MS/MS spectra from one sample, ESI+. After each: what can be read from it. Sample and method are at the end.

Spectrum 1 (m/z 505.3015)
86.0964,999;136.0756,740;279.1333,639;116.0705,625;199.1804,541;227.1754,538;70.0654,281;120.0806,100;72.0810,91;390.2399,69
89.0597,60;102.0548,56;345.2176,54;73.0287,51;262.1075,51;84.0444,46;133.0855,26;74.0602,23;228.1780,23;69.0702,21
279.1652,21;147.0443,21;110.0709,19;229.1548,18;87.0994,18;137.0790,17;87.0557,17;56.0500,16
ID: Likely formula C26H40N4O6 ([M+H]+, ion C26H41N4O6+). Likely class: Polypeptides. Retention 2.1 min.
Peak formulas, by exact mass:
  70.0654 C4H8N+
  72.0810 C4H10N+
  73.0287 C3H5O2+
  84.0444 C4H6NO+
  86.0964 C5H12N+
  102.0548 C4H8NO2+
  116.0705 C5H10NO2+
  120.0806 C8H10N+
  136.0756 C8H10NO+
  199.1804 C11H23N2O+
  227.1754 C12H23N2O2+
  262.1075 C14H16NO4+
  279.1333 C14H19N2O4+
  345.2176 C20H29N2O3+ (loss of C6H12N2O3)

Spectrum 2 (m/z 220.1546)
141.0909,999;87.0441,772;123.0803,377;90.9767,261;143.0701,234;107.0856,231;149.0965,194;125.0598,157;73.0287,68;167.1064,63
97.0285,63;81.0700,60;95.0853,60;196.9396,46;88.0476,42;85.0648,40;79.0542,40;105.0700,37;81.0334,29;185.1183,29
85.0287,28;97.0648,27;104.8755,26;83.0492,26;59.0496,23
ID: Likely formula C10H18O4 ([M+NH4]+, ion C10H22NO4+). Retention 1.2 min.
Peak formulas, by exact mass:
  73.0287 C3H5O2+ (loss of C7H17NO2)
  81.0700 C6H9+ (loss of C4H13NO4)
  87.0441 C4H7O2+ (loss of C6H15NO2)
  95.0853 C7H11+ (loss of C3H11NO4)
  97.0285 C5H5O2+ (loss of C5H17NO2)
  107.0856 C8H11+ (loss of C2H11NO4)
  123.0803 C8H11O+ (loss of C2H11NO3)
  125.0598 C7H9O2+ (loss of C3H13NO2)
  141.0909 C8H13O2+ (loss of C2H9NO2)
  143.0701 C7H11O3+ (loss of C3H11NO)
  149.0965 C10H13O+ (loss of H9NO3)
  167.1064 C10H15O2+ (loss of 2 H2O + NH3)

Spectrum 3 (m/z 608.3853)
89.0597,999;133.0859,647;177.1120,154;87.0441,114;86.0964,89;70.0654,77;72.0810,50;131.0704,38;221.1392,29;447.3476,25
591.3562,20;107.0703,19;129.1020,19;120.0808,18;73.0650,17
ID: Composition C26H58NO14+; not identified further. Likely class: Organooxygen compounds. Retention 2.2 min.
Peak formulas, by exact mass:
  87.0441 C4H7O2+
  89.0597 C4H9O2+
  133.0859 C6H13O3+
  177.1120 C8H17O4+

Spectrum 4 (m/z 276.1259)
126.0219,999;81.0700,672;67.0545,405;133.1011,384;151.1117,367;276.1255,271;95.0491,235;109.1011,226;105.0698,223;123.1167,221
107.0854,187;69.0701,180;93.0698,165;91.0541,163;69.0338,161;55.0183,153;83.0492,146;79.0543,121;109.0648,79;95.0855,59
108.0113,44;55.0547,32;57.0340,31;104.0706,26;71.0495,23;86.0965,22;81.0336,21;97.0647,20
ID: Composition C12H22NO4S+; not identified further. Likely class: Fatty Acyls. Retention 1.8 min.
Peak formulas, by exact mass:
  55.0183 C3H3O+
  67.0545 C5H7+
  69.0338 C4H5O+
  69.0701 C5H9+
  79.0543 C6H7+ (loss of C6H15NO4S)
  81.0700 C6H9+ (loss of C6H13NO4S)
  83.0492 C5H7O+ (loss of C7H15NO3S)
  91.0541 C7H7+ (loss of C5H15NO4S)
  93.0698 C7H9+ (loss of C5H13NO4S)
  95.0491 C6H7O+ (loss of C6H15NO3S)
  95.0855 C7H11+ (loss of C5H11NO4S)
  105.0698 C8H9+ (loss of C4H13NO4S)
  107.0854 C8H11+ (loss of C4H11NO4S)
  108.0113 C2H6NO2S+ (loss of C10H16O2)
  109.0648 C7H9O+ (loss of C5H13NO3S)
  109.1011 C8H13+ (loss of C4H9NO4S)
  123.1167 C9H15+ (loss of C3H7NO4S)
  126.0219 C2H8NO3S+ (loss of C10H14O)
  133.1011 C10H13+ (loss of C2H9NO4S)
  151.1117 C10H15O+ (loss of C2H7NO3S)
  276.1255 precursor

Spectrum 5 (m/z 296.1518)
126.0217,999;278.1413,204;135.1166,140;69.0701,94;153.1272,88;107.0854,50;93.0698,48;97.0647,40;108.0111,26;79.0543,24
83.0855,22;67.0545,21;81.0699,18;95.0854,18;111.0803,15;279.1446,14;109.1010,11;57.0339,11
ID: Likely formula C12H25NO5S ([M+H]+, ion C12H26NO5S+). Likely class: Fatty Acyls. Retention 2.0 min.
Peak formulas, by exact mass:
  69.0701 C5H9+
  93.0698 C7H9+
  97.0647 C6H9O+ (loss of C6H17NO4S)
  107.0854 C8H11+ (loss of C4H15NO5S)
  126.0217 C2H8NO3S+ (loss of C10H18O2)
  135.1166 C10H15+ (loss of C2H11NO5S)
  153.1272 C10H17O+ (loss of C2H9NO4S)
  278.1413 C12H24NO4S+ (loss of H2O)

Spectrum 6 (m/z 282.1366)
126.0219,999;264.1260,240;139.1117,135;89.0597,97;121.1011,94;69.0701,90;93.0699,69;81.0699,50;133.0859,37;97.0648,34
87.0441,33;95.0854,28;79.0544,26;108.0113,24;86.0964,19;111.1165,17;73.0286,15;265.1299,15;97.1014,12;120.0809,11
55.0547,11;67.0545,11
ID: Likely formula C11H23NO5S ([M+H]+, ion C11H24NO5S+). Likely class: Fatty Acyls. Retention 1.7 min.
Peak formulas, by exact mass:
  69.0701 C5H9+
  81.0699 C6H9+
  89.0597 C4H9O2+ (loss of C7H15NO3S)
  93.0699 C7H9+ (loss of C4H15NO5S)
  121.1011 C9H13+ (loss of C2H11NO5S)
  126.0219 C2H8NO3S+ (loss of C9H16O2)
  139.1117 C9H15O+ (loss of C2H9NO4S)
  264.1260 C11H22NO4S+ (loss of H2O)
Ranked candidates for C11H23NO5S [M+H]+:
  CCCCCCC(O)CC(=O)NCCS(=O)(=O)O (in silico) (9%)
  CCCCCC(O)CCC(=O)NCCS(=O)(=O)O (in silico) (3%)
  something else (88%)

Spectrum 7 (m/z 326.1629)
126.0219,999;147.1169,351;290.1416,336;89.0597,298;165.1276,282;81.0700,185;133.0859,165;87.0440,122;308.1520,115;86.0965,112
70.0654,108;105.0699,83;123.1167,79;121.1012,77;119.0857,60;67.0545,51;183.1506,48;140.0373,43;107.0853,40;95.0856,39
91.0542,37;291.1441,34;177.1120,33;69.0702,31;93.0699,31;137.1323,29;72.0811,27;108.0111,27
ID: Likely formula C13H27NO6S ([M+H]+, ion C13H28NO6S+). Likely class: Fatty Acyls. Retention 1.6 min.
Peak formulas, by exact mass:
  67.0545 C5H7+
  70.0654 C4H8N+
  81.0700 C6H9+
  86.0965 C5H12N+
  87.0440 C4H7O2+
  89.0597 C4H9O2+
  105.0699 C8H9+
  119.0857 C9H11+
  121.1012 C9H13+
  123.1167 C9H15+
  126.0219 C2H8NO3S+
  133.0859 C6H13O3+ (loss of C7H15NO3S)
  140.0373 C3H10NO3S+ (loss of C10H18O3)
  147.1169 C11H15+ (loss of C2H13NO6S)
  165.1276 C11H17O+ (loss of C2H11NO5S)
  290.1416 C13H24NO4S+ (loss of 2 H2O)
  308.1520 C13H26NO5S+ (loss of H2O)

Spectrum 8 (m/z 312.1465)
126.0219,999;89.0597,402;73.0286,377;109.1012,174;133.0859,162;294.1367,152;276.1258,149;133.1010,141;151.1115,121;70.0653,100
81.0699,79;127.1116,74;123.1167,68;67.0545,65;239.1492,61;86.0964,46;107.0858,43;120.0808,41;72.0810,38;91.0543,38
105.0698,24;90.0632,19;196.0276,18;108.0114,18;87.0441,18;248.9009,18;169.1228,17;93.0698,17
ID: Likely formula C12H25NO6S ([M+H]+, ion C12H26NO6S+). Retention 1.6 min.
Peak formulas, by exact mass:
  67.0545 C5H7+
  70.0653 C4H8N+
  73.0286 C3H5O2+
  81.0699 C6H9+
  86.0964 C5H12N+
  89.0597 C4H9O2+
  107.0858 C8H11+
  109.1012 C8H13+
  120.0808 C8H10N+ (loss of C4H16O6S)
  123.1167 C9H15+ (loss of C3H11NO6S)
  126.0219 C2H8NO3S+ (loss of C10H18O3)
  127.1116 C8H15O+ (loss of C4H11NO5S)
  133.0859 C6H13O3+ (loss of C6H13NO3S)
  133.1010 C10H13+ (loss of C2H13NO6S)
  151.1115 C10H15O+ (loss of C2H11NO5S)
  239.1492 C10H23O6+ (loss of C2H3NS)
  276.1258 C12H22NO4S+ (loss of 2 H2O)
  294.1367 C12H24NO5S+ (loss of H2O)

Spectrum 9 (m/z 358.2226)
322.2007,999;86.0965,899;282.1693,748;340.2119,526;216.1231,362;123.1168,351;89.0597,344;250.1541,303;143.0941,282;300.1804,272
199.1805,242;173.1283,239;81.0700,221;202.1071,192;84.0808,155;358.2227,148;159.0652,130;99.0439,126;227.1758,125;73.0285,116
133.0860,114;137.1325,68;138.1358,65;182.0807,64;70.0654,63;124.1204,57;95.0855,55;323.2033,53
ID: Likely formula C18H31NO6 ([M+H]+, ion C18H32NO6+). Retention 2.2 min.
Peak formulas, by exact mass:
  70.0654 C4H8N+
  73.0285 C3H5O2+
  81.0700 C6H9+
  84.0808 C5H10N+
  86.0965 C5H12N+
  89.0597 C4H9O2+
  95.0855 C7H11+
  99.0439 C5H7O2+
  123.1168 C9H15+
  133.0860 C6H13O3+
  137.1325 C10H17+
  159.0652 C7H11O4+ (loss of C11H21NO2)
  182.0807 C9H12NO3+ (loss of C9H20O3)
  202.1071 C9H16NO4+ (loss of C9H16O2)
  216.1231 C10H18NO4+ (loss of C8H14O2)
  282.1693 C15H24NO4+ (loss of C3H8O2)
  300.1804 C15H26NO5+ (loss of C3H6O)
  322.2007 C18H28NO4+ (loss of 2 H2O)
  340.2119 C18H30NO5+ (loss of H2O)
  358.2227 precursor

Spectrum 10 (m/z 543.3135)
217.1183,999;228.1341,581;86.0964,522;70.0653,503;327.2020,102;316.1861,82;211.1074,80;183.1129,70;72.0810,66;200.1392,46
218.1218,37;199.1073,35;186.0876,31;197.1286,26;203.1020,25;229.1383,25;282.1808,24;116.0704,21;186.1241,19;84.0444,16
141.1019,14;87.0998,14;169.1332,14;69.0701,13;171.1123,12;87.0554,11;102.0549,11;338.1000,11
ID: Likely formula C24H42N6O8 ([M+H]+, ion C24H43N6O8+). Likely class: Carboxylic acids and derivatives. Retention 1.8 min.
Peak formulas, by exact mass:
  70.0653 C4H8N+
  72.0810 C4H10N+
  86.0964 C5H12N+
  183.1129 C9H15N2O2+
  200.1392 C9H18N3O2+
  211.1074 C10H15N2O3+
  217.1183 C9H17N2O4+
  228.1341 C10H18N3O3+
  316.1861 C14H26N3O5+
Ranked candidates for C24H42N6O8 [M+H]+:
  CC(C)C(N)C(=O)NC(CCC(N)=O)C(=O)NC(C(=O)N1CCCC1C(=O)NC(C(=O)O)C(C)O)C(C)C (in silico) (10%)
  something else (90%)

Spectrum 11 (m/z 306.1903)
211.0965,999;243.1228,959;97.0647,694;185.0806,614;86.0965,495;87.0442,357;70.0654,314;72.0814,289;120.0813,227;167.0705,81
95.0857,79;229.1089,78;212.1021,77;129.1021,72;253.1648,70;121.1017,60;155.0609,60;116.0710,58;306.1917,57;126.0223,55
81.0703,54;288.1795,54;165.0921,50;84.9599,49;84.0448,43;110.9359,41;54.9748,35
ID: Ion formula probably C14H28NO6+. Retention 1.9 min.
Peak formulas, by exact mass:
  70.0654 C4H8N+
  72.0814 C4H10N+
  81.0703 C6H9+
  84.0448 C4H6NO+
  86.0965 C5H12N+
  87.0442 C4H7O2+
  95.0857 C7H11+
  97.0647 C6H9O+
  116.0710 C5H10NO2+ (loss of C9H18O4)
  120.0813 C8H10N+ (loss of C6H18O6)
  121.1017 C9H13+ (loss of C5H15NO6)
  167.0705 C9H11O3+ (loss of C5H17NO3)
  211.0965 C11H15O4+ (loss of C3H13NO2)
  243.1228 C12H19O5+ (loss of C2H9NO)
  253.1648 C11H25O6+ (loss of C3H3N)
  288.1795 C14H26NO5+ (loss of H2O)
  306.1917 precursor

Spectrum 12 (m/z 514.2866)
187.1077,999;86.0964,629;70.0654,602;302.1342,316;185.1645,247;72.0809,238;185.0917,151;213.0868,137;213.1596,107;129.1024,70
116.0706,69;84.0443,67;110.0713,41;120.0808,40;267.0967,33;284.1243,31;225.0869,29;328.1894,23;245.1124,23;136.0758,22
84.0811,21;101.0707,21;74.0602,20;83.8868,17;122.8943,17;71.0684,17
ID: Likely formula C23H39N5O8 ([M+H]+, ion C23H40N5O8+). Likely class: Polypeptides. Retention 1.6 min.
Peak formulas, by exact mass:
  70.0654 C4H8N+
  72.0809 C4H10N+
  84.0443 C4H6NO+
  86.0964 C5H12N+
  110.0713 C5H8N3+
  116.0706 C5H10NO2+
  129.1024 C6H13N2O+
  185.0917 C8H13N2O3+
  185.1645 C10H21N2O+
  187.1077 C8H15N2O3+
  213.0868 C9H13N2O4+
  213.1596 C11H21N2O2+
  302.1342 C12H20N3O6+

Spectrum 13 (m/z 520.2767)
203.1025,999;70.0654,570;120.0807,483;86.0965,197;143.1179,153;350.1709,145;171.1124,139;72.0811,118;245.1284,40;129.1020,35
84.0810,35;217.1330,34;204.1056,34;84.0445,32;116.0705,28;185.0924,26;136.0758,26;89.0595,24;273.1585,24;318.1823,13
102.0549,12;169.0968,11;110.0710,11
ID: Likely formula C25H37N5O7 ([M+H]+, ion C25H38N5O7+). Likely class: Polypeptides. Retention 1.9 min.
Peak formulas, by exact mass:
  70.0654 C4H8N+
  72.0811 C4H10N+
  86.0965 C5H12N+
  120.0807 C8H10N+
  143.1179 C7H15N2O+
  171.1124 C8H15N2O2+
  203.1025 C8H15N2O4+
  245.1284 C14H17N2O2+
  350.1709 C17H24N3O5+ (loss of C8H14N2O2)
Ranked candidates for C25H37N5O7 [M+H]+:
  CC(N)C(=O)NC(C(=O)NC(Cc1ccccc1)C(=O)N1CCCC1C(=O)NC(CO)C(=O)O)C(C)C (in silico) (14%)
  something else (86%)

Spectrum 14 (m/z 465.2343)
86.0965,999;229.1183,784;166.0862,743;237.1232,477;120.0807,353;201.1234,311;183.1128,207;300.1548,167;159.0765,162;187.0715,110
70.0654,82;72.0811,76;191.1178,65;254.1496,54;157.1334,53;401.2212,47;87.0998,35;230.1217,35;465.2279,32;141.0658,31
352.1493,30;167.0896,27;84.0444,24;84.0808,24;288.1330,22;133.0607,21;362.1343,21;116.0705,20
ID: Likely formula C22H32N4O7 ([M+H]+, ion C22H33N4O7+). Retention 2.0 min.
Peak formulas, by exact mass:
  70.0654 C4H8N+
  72.0811 C4H10N+
  86.0965 C5H12N+
  120.0807 C8H10N+
  157.1334 C8H17N2O+
  159.0765 C6H11N2O3+
  166.0862 C9H12NO2+
  183.1128 C9H15N2O2+
  187.0715 C7H11N2O4+
  191.1178 C11H15N2O+
  201.1234 C9H17N2O3+
  229.1183 C10H17N2O4+
  237.1232 C12H17N2O3+
  254.1496 C12H20N3O3+
  300.1548 C13H22N3O5+ (loss of C9H11NO2)
Ranked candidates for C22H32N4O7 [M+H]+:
  CC(C)CC(N)C(=O)NC(CC(=O)O)C(=O)NC(C)C(=O)NC(Cc1ccccc1)C(=O)O (in silico) (15%)
  something else (85%)

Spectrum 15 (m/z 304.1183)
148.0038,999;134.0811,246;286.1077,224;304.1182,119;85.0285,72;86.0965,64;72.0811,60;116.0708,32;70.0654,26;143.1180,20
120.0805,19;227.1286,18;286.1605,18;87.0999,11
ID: Likely formula C11H23NO5S ([M+Na]+, ion C11H23NNaO5S+). Retention 1.7 min.
Peak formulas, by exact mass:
  72.0811 C4H10N+
  85.0285 C4H5O2+
  86.0965 C5H12N+
  134.0811 C5H12NO3+ (loss of C6H11NaO2S)
  286.1077 C11H21NNaO4S+ (loss of H2O)
  304.1182 precursor
Ranked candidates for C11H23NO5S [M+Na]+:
  CCCCCCC(O)CC(=O)NCCS(=O)(=O)O (in silico) (10%)
  something else (90%)

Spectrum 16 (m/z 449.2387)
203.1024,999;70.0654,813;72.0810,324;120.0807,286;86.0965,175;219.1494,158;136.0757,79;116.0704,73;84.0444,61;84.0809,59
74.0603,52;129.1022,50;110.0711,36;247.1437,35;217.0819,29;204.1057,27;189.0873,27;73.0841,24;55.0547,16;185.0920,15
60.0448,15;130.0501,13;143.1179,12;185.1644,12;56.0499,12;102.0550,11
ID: Likely formula C22H32N4O6 ([M+H]+, ion C22H33N4O6+). Likely class: Polypeptides. Retention 1.7 min.
Peak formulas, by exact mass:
  70.0654 C4H8N+
  72.0810 C4H10N+
  74.0603 C3H8NO+
  84.0444 C4H6NO+
  84.0809 C5H10N+
  86.0965 C5H12N+
  116.0704 C5H10NO2+
  120.0807 C8H10N+
  129.1022 C6H13N2O+
  136.0757 C8H10NO+
  203.1024 C8H15N2O4+
  219.1494 C13H19N2O+
Ranked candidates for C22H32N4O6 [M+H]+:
  CC(C)C(N)C(=O)NC(Cc1ccccc1)C(=O)N1CCCC1C(=O)NC(CO)C(=O)O (in silico) (21%)
  something else (79%)

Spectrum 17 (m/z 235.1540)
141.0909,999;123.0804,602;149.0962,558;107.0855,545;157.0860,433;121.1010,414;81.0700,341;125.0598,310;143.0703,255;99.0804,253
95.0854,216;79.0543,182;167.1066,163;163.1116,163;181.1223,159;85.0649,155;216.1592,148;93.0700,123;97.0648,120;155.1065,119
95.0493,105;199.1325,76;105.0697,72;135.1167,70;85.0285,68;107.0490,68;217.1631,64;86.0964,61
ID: Likely formula C11H22O5 ([M+H]+, ion C11H23O5+). Retention 1.6 min.
Peak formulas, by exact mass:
  79.0543 C6H7+ (loss of C5H16O5)
  81.0700 C6H9+ (loss of C5H14O5)
  85.0285 C4H5O2+ (loss of C7H18O3)
  85.0649 C5H9O+ (loss of C6H14O4)
  93.0700 C7H9+ (loss of C4H14O5)
  95.0493 C6H7O+ (loss of C5H16O4)
  95.0854 C7H11+ (loss of C4H12O5)
  97.0648 C6H9O+ (loss of C5H14O4)
  99.0804 C6H11O+ (loss of C5H12O4)
  105.0697 C8H9+ (loss of C3H14O5)
  107.0490 C7H7O+ (loss of C4H16O4)
  107.0855 C8H11+ (loss of C3H12O5)
  121.1010 C9H13+ (loss of C2H10O5)
  123.0804 C8H11O+ (loss of C3H12O4)
  125.0598 C7H9O2+ (loss of C4H14O3)
  135.1167 C10H15+ (loss of CH8O5)
  141.0909 C8H13O2+ (loss of C3H10O3)
  149.0962 C10H13O+ (loss of CH10O4)
  155.1065 C9H15O2+ (loss of C2H8O3)
  157.0860 C8H13O3+ (loss of C3H10O2)
  163.1116 C11H15O+ (loss of H8O4)
  167.1066 C10H15O2+ (loss of CH8O3)
  181.1223 C11H17O2+ (loss of 3 H2O)
  199.1325 C11H19O3+ (loss of 2 H2O)
Ranked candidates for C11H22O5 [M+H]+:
  Methyl 3,7,9-trihydroxydecanoate, COC(=O)CC(O)CCCC(O)CC(C)O (10%)
  something else (90%)

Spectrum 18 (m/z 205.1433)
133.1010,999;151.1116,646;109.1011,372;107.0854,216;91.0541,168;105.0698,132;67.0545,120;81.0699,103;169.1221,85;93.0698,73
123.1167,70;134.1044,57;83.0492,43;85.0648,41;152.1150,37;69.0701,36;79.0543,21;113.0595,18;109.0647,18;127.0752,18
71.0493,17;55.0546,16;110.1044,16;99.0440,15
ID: Likely formula C10H20O4 ([M+H]+, ion C10H21O4+). Retention 1.8 min.
Peak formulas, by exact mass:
  67.0545 C5H7+ (loss of C5H14O4)
  81.0699 C6H9+ (loss of C4H12O4)
  83.0492 C5H7O+ (loss of C5H14O3)
  85.0648 C5H9O+ (loss of C5H12O3)
  91.0541 C7H7+ (loss of C3H14O4)
  93.0698 C7H9+ (loss of C3H12O4)
  105.0698 C8H9+ (loss of C2H12O4)
  107.0854 C8H11+ (loss of C2H10O4)
  109.1011 C8H13+ (loss of C2H8O4)
  123.1167 C9H15+ (loss of CH6O4)
  133.1010 C10H13+ (loss of H8O4)
  151.1116 C10H15O+ (loss of 3 H2O)
  169.1221 C10H17O2+ (loss of 2 H2O)

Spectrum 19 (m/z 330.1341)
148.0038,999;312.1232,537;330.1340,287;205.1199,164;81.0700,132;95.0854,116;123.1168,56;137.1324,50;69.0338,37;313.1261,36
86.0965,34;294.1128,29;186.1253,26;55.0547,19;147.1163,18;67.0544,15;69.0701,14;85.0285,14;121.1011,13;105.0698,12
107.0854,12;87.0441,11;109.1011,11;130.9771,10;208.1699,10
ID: Likely formula C13H25NO5S ([M+Na]+, ion C13H25NNaO5S+). Retention 2.1 min.
Peak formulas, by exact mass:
  81.0700 C6H9+
  95.0854 C7H11+
  123.1168 C9H15+
  137.1324 C10H17+ (loss of C3H8NNaO5S)
  205.1199 C11H18NaO2+ (loss of C2H7NO3S)
  312.1232 C13H23NNaO4S+ (loss of H2O)
  330.1340 precursor

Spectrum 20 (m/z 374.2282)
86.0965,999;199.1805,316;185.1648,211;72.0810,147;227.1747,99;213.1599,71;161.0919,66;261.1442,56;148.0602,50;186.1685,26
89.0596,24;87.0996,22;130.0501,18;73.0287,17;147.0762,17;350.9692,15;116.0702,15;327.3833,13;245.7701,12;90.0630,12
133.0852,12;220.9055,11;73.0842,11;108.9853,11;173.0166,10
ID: Likely formula C17H31N3O6 ([M+H]+, ion C17H32N3O6+). Retention 1.2 min.
Peak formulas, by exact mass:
  72.0810 C4H10N+
  86.0965 C5H12N+
  148.0602 C5H10NO4+
  161.0919 C6H13N2O3+
  185.1648 C10H21N2O+ (loss of C7H11NO5)
  199.1805 C11H23N2O+ (loss of C6H9NO5)
  213.1599 C11H21N2O2+ (loss of C6H11NO4)
  227.1747 C12H23N2O2+ (loss of C5H9NO4)
  261.1442 C11H21N2O5+ (loss of C6H11NO)
Ranked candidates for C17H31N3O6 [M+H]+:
  Ile-Ile-Glu, CCC(C)C(N)C(=O)NC(C(=O)NC(CCC(=O)O)C(=O)O)C(C)CC (6%)
  Leu-Leu-Glu, CC(C)CC(N)C(=O)NC(CC(C)C)C(=O)NC(CCC(=O)O)C(=O)O (6%)
  Ile-Leu-Glu, CCC(C)C(N)C(=O)NC(CC(C)C)C(=O)NC(CCC(=O)O)C(=O)O (5%)
  something else (83%)

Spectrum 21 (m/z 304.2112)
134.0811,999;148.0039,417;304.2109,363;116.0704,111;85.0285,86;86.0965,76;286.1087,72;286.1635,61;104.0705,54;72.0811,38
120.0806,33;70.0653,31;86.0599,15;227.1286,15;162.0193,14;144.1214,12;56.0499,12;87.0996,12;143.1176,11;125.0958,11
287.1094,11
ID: Composition C15H30NO5+; not identified further. This ion alone may not settle the call. Retention 1.6 min.
Peak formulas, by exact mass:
  85.0285 C4H5O2+
  86.0965 C5H12N+
  104.0705 C4H10NO2+
  116.0704 C5H10NO2+ (loss of C10H20O3)
  134.0811 C5H12NO3+ (loss of C10H18O2)
  304.2109 precursor

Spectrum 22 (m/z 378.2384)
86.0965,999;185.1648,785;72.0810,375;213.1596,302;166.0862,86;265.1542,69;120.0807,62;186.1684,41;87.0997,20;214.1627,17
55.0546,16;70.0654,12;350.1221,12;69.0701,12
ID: Likely formula C20H31N3O4 ([M+H]+, ion C20H32N3O4+). Likely class: Polypeptides. Retention 2.2 min.
Peak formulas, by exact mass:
  72.0810 C4H10N+
  86.0965 C5H12N+
  120.0807 C8H10N+
  166.0862 C9H12NO2+
  185.1648 C10H21N2O+ (loss of C10H11NO3)
  213.1596 C11H21N2O2+ (loss of C9H11NO2)
  265.1542 C14H21N2O3+ (loss of C6H11NO)
Ranked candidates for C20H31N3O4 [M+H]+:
  Ile-Val-Phe, CCC(C)C(N)C(=O)NC(C(=O)NC(Cc1ccccc1)C(=O)O)C(C)C (44%)
  Leu-Val-Phe, CC(C)CC(N)C(=O)NC(C(=O)NC(Cc1ccccc1)C(=O)O)C(C)C (4%)
  Val-Ile-Phe, CCC(C)C(NC(=O)C(N)C(C)C)C(=O)NC(Cc1ccccc1)C(=O)O (3%)
  something else (49%)

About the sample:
Source given for the study: environmental samples
MS platform: Q Exactive
Preparation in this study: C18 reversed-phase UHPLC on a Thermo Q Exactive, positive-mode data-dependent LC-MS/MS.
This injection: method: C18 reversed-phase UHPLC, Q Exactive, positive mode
Dataset: EMP 500 Metabolomics
MassIVE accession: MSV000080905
